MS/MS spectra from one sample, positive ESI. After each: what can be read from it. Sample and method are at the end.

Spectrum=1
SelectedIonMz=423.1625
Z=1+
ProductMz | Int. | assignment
95.085 | 6 | C7H11+
149.096 | 8 | C10H13O+
199.021 | 11 | C6H8NaO6+
222.044 | 7 | 
247.093 | 5 | 
247.130 | 100 | C13H20NaO3+
248.022 | 29 | 
250.039 | 6 | 
266.033 | 11 | 
268.050 | 4 | 
Result: Likely formula C19H28O9 ([M+Na]+, ion C19H28NaO9+). Collision energy 40.

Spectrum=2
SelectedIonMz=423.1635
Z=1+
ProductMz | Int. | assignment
149.096 | 6 | C10H13O+
177.055 | 24 | C10H9O3+
199.021 | 16 | C6H8NaO6+
229.086 | 11 | C14H13O3+
247.094 | 9 | C12H16NaO4+
247.108 | 5 | 
247.130 | 100 | C13H20NaO3+
248.022 | 17 | 
250.038 | 8 | 
266.034 | 11 | 
Result: Likely formula C19H28O9 ([M+Na]+, ion C19H28NaO9+). Collision energy 40.

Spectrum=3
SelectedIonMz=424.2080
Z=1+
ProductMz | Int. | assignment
86.097 | 100 | C5H12N+
182.081 | 12 | C9H12NO3+
243.134 | 9 | C11H19N2O4+
253.038 | 5 | 
271.049 | 5 | 
295.166 | 5 | C15H23N2O4+
Result: Likely formula C20H29N3O7 ([M+H]+, ion C20H30N3O7+). Collision energy 30.

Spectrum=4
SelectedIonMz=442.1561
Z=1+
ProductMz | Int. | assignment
157.050 | 21 | C7H9O4+
175.060 | 5 | C7H11O5+
185.045 | 11 | C8H9O5+
203.055 | 26 | C8H11O6+
203.092 | 25 | C9H15O5+
249.097 | 100 | C10H17O7+
Result: Likely formula C16H24O13 ([M+NH4]+, ion C16H28NO13+). Collision energy 15.

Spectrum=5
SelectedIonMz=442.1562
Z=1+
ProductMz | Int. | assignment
146.027 | 14 | 
157.050 | 100 | C7H9O4+
175.060 | 13 | C7H11O5+
185.045 | 91 | C8H9O5+
203.055 | 41 | C8H11O6+
203.092 | 47 | C9H15O5+
249.097 | 28 | C10H17O7+
266.139 | 8 | C14H20NO4+
303.084 | 16 | 
311.171 | 8 | C13H27O8+
Result: Likely formula C16H24O13 ([M+NH4]+, ion C16H28NO13+). Collision energy 25.

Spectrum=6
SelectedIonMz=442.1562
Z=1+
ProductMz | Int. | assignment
70.065 | 6 | 
146.027 | 11 | 
157.050 | 100 | C7H9O4+
175.061 | 7 | C7H11O5+
185.045 | 70 | C8H9O5+
203.055 | 17 | C8H11O6+
203.092 | 13 | C9H15O5+
212.103 | 12 | 
266.115 | 18 | C14H18O5+•
303.084 | 26 | 
Result: Likely formula C16H24O13 ([M+NH4]+, ion C16H28NO13+). Collision energy 30.

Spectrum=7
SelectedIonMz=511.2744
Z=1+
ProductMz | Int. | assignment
267.132 | 100 | C11H20N2NaO4+
Result: Composition C22H40N4NaO8+; not identified further. Likely class: Carboxylic acids and derivatives. Collision energy 25.

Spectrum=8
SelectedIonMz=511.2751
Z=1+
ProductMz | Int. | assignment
199.022 | 4 | C6H8NaO6+
258.078 | 12 | 
267.132 | 100 | C11H20N2NaO4+
335.075 | 8 | 
Result: Composition C22H40N4NaO8+; not identified further. Collision energy 25.

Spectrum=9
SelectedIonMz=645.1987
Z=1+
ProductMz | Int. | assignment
298.087 | 11 | 
316.097 | 2 | C20H14NO3+
326.111 | 4 | 
342.077 | 6 | 
383.139 | 5 | 
455.139 | 4 | 
494.139 | 9 | 
557.219 | 7 | C21H36F2N4O9P+ loss of C2O4
601.209 | 11 | C22H36F2N4O11P+ loss of CO2
645.199 | 100 | precursor
Result: C23H36F2N4O13P+ fits the precursor and fragments; [M+H]+ of C23H35F2N4O13P. Structure not assigned. Collision energy 15.

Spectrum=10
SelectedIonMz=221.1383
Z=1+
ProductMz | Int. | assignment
89.060 | 100 | C4H9O2+
90.977 | 15 | 
131.986 | 8 | 
133.086 | 35 | C6H13O3+ loss of C4H8O2
160.965 | 7 | 
161.096 | 5 | 
174.991 | 5 | 
179.107 | 7 | 
197.983 | 15 | 
203.107 | 5 | 
Result: Likely formula C10H20O5 ([M+H]+, ion C10H21O5+). Collision energy 20.
Candidates, with the chance of each: 15-Crown-5, C1COCCOCCOCCOCCO1 as [M+H]+ 0.50; pentaethylene glycol, OCCOCCOCCOCCOCCO as [M+H-H2O]+ 0.14; not listed 0.36

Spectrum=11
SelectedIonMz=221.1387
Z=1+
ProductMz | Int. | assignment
89.060 | 100 | C4H9O2+
90.977 | 18 | 
131.986 | 12 | 
132.970 | 6 | 
133.086 | 30 | C6H13O3+ loss of C4H8O2
147.044 | 11 | 
149.997 | 7 | 
160.965 | 8 | 
179.107 | 7 | 
197.983 | 13 | 
Result: Likely formula C10H20O5 ([M+H]+, ion C10H21O5+). Collision energy 20.
Candidates, with the chance of each: 15-Crown-5, C1COCCOCCOCCOCCO1 as [M+H]+ 0.50; pentaethylene glycol, OCCOCCOCCOCCOCCO as [M+H-H2O]+ 0.14; not listed 0.36

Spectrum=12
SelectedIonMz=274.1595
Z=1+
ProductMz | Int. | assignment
105.070 | 15 | C8H9+
196.112 | 100 | C14H14N+ loss of C6H6
197.081 | 10 | 
223.904 | 11 | 
228.054 | 8 | 
232.928 | 14 | 
241.915 | 8 | 
251.899 | 16 | 
269.910 | 9 | 
274.159 | 94 | precursor
Result: Likely formula C20H19N ([M+H]+, ion C20H20N+). Collision energy 20.
Candidates for C20H19N [M+H]+, with the chance of each: N-phenyl-2-(1-phenylethyl)aniline, CC(c1ccccc1)c1ccccc1Nc1ccccc1 0.40; CC(c1ccccc1)c1cccc(-c2ccccc2)c1N (in silico) 0.07; not listed 0.53

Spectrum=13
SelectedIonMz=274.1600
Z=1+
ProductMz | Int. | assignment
105.070 | 13 | C8H9+
196.113 | 100 | C14H14N+ loss of C6H6
214.918 | 6 | 
223.904 | 11 | 
232.929 | 10 | 
241.915 | 7 | 
251.000 | 12 | 
251.900 | 15 | 
269.910 | 8 | 
274.160 | 83 | precursor
Result: Likely formula C20H19N ([M+H]+, ion C20H20N+). Collision energy 20.
Candidates for C20H19N [M+H]+, with the chance of each: N-phenyl-2-(1-phenylethyl)aniline, CC(c1ccccc1)c1ccccc1Nc1ccccc1 0.40; CC(c1ccccc1)c1cccc(-c2ccccc2)c1N (in silico) 0.07; not listed 0.53

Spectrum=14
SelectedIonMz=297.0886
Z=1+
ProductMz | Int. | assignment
121.029 | 8 | C7H5O2+
138.053 | 7 | C5H9NNaO2+
181.993 | 5 | 
200.036 | 100 | C6H11NNaO3S+ loss of C5H7NO
209.129 | 10 | C11H17N2O2+ loss of HNaO2S
251.180 | 6 | 
256.105 | 5 | 
269.094 | 5 | C10H18N2NaO3S+ loss of CO
297.089 | 97 | precursor
Result: Likely formula C11H18N2O4S ([M+Na]+, ion C11H18N2NaO4S+). Collision energy 30.
Candidates for C11H18N2O4S [M+Na]+, with the chance of each: CSCCC(NC=O)C(=O)N1CCCC1C(=O)O (in silico) 0.22; not listed 0.78

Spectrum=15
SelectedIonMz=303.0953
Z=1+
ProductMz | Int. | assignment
85.028 | 15 | C4H5O2+
85.065 | 21 | C5H9O+
123.053 | 100 | C4H8N2NaO+
199.076 | 26 | 
201.091 | 19 | 
203.107 | 17 | 
215.070 | 49 | C13H11O3+ loss of H5N2NaO2
229.086 | 25 | 
231.102 | 28 | 
258.073 | 14 | C12H13NNaO4+ loss of CH3NO
Result: Likely formula C13H16N2O5 ([M+Na]+, ion C13H16N2NaO5+). Likely class: Carboxylic acids and derivatives. Collision energy 40.

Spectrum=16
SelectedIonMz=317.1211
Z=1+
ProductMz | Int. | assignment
81.070 | 9 | C6H9+
85.029 | 10 | C4H5O2+
95.086 | 9 | C7H11+
160.990 | 16 | 
189.006 | 8 | 
237.050 | 42 | 
239.037 | 7 | 
259.116 | 55 | C10H20NaO6+ loss of C2H2O2
299.110 | 15 | C12H20NaO7+ loss of H2O
317.121 | 100 | precursor
Result: Likely formula C12H22O8 ([M+Na]+, ion C12H22NaO8+). Collision energy 40.

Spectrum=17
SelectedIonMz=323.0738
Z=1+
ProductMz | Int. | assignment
147.042 | 7 | C7H8NaO2+
181.011 | 3 | C6H6NaO5+
199.021 | 34 | C6H8NaO6+
281.082 | 3 | 
283.097 | 3 | 
299.091 | 11 | 
300.094 | 2 | 
301.107 | 3 | 
317.102 | 2 | 
323.074 | 100 | precursor
Result: Likely formula C13H16O8 ([M+Na]+, ion C13H16NaO8+). Collision energy 10.

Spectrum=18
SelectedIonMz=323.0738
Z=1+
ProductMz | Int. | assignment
147.042 | 22 | C7H8NaO2+
177.054 | 10 | C10H9O3+
181.011 | 24 | C6H6NaO5+
199.021 | 100 | C6H8NaO6+
281.081 | 14 | 
283.097 | 8 | 
299.091 | 32 | 
300.095 | 6 | 
301.108 | 9 | 
323.074 | 35 | precursor
Result: Likely formula C13H16O8 ([M+Na]+, ion C13H16NaO8+). Collision energy 20.

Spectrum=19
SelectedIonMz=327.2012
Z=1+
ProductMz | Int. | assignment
87.044 | 5 | C4H7O2+
89.060 | 100 | C4H9O2+ (piece *CCOCCO)
98.984 | 7 | 
270.921 | 4 | 
Result: [M+H]+ of C14H30O8: heptaethylene glycol, OCCOCCOCCOCCOCCOCCOCCO. Collision energy 50.
Candidates for C14H30O8 [M+H]+, with the chance of each: heptaethylene glycol, OCCOCCOCCOCCOCCOCCOCCO 0.96; not listed 0.04

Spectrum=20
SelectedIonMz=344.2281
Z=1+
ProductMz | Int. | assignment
85.029 | 27 | C4H5O2+
87.044 | 7 | C4H7O2+
89.060 | 100 | C4H9O2+
95.049 | 7 | C6H7O+
95.086 | 12 | C7H11+
119.085 | 6 | C9H11+
123.080 | 8 | C8H11O+
133.086 | 7 | C6H13O3+
137.096 | 13 | C9H13O+
150.055 | 44 | C8H8NO2+
Result: Composition C14H34NO8+; not identified further. Likely class: Organooxygen compounds. Collision energy 50.

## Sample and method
Source given for the study: Homo sapiens
Data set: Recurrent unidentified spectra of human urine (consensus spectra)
